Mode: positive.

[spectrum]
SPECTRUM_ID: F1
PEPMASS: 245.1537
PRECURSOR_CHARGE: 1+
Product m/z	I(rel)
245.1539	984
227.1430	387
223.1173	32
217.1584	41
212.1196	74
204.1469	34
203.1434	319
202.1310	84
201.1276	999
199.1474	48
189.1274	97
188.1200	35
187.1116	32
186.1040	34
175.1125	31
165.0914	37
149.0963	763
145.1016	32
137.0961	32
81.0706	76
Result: Fragments: 227.1430 C16H19O+, 203.1434 C14H19O+, 201.1276 C14H17O+, 149.0963 C10H13O+. The ion is C16H21O2+. Class: Benzopyrans. Retention 295 s.

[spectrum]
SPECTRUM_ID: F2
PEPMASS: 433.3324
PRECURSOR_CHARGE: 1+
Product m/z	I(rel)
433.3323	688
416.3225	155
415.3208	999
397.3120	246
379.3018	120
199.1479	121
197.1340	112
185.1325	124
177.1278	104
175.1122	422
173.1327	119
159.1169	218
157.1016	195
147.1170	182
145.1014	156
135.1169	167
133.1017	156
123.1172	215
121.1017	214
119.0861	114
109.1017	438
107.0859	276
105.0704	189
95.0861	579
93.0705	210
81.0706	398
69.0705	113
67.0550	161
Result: Fragments: 415.3208 C27H43O3+, 109.1017 C8H13+, 95.0861 C7H11+. Level 3: related to the [M+H]+ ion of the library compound, CC(CCC(=O)O)C1CCC2C3CC(=O)C4CC(O)CCC4(C)C3CCC12C, with +C3H6 (+42.0470 Da). That gives C27H44O4 ([M+H]+). Treat the relationship as a lead only. Retention 300 s.

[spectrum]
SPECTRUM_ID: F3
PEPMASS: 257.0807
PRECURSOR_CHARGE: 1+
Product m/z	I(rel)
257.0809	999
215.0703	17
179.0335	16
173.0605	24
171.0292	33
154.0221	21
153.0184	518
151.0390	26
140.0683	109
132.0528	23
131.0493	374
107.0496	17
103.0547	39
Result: Peaks explained: 153.0184 C7H5O4+, 131.0493 C9H7O+. Putatively Pinocembrin (C15H12O4, [M+H]+): O=C1CC(c2ccccc2)Oc2cc(O)cc(O)c21. Class: Flavonoids. Retention 301 s.

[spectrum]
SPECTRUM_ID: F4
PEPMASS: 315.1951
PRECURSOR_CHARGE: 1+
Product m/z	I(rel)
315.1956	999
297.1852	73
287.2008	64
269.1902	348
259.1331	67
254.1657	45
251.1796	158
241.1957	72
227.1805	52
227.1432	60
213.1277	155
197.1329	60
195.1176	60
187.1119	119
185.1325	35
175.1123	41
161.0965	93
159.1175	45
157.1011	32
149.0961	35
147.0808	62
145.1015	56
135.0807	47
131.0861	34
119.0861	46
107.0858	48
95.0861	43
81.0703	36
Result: Assigned ions: 297.1852 C20H25O2+, 269.1902 C19H25O+, 251.1796 C19H23+, 213.1277 C15H17O+, 187.1119 C13H15O+, 161.0965 C11H13O+. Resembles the [M+H-H2O]+ spectrum of 7-hydroxy-1,4a-dimethyl-9-oxo-7-propan-2-yl-2,3,4,4b,5,6,10,10a-octahydrophenanthrene-1-carboxylic acid (CC(C)C1(O)C=C2C(=O)CC3C(C)(C(=O)O)CCCC3(C)C2CC1, m/z 317.2111); the precursor differs by -H2. That gives C20H27O3+. The link is tentative. Retention 301 s.

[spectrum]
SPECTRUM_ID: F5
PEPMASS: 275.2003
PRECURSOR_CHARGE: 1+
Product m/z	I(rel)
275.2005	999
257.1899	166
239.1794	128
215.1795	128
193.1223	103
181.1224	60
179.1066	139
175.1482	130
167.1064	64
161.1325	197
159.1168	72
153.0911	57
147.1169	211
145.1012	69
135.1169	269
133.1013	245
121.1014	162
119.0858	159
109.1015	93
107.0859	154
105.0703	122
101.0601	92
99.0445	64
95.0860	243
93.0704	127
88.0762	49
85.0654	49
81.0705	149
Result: Assigned ions: 147.1169 C11H15+, 135.1169 C10H15+, 133.1013 C10H13+, 95.0860 C7H11+. The ion is C18H27O2+. Retention 307 s.

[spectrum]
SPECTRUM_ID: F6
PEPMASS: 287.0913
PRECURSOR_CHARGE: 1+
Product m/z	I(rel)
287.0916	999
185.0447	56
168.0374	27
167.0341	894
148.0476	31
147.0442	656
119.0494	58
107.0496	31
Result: Peaks explained: 167.0341 C8H7O4+, 147.0442 C9H7O2+, 119.0494 C8H7O+, 107.0496 C7H7O+. Neutral formula C16H14O5 ([M+H]+); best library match Sakuranetin, SMILES COc1cc(O)c2c(c1)OC(c1ccc(O)cc1)CC2=O. (Flavonoids). Retention 297 s.

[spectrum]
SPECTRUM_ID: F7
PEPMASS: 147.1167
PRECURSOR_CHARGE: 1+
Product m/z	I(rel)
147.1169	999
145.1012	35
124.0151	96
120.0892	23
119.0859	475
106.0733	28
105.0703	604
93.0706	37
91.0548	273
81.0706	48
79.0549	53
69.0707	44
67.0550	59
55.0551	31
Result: Main product ions: 119.0859 C9H11+, 105.0703 C8H9+, 91.0548 C7H7+. The ion is C11H15+. Retention 306 s.

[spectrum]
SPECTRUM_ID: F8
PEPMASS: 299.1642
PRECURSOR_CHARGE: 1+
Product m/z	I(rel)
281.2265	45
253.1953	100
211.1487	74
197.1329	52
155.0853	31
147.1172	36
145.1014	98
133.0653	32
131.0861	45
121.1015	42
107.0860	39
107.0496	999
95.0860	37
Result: Fragment formulas: 211.1487 C16H19+, 197.1329 C15H17+, 145.1014 C11H13+, 107.0496 C7H7O+. The ion is C19H23O3+. Retention 294 s.

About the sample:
Organism: Rattus norvegicus
MS platform: Q Exactive
This injection: extract: methanol-water methanol-water (1:1); treatment: prebiotic diet (GOS and polydextrose); method: C18 reverse phase, positive mode, Q Exactive; latitude and longitude as deposited: 42.06 N, 87.67 W; time: time point 2; strain: Sprague Dawley; material: feces
Data set: ONR Primary - Stool and Plasma
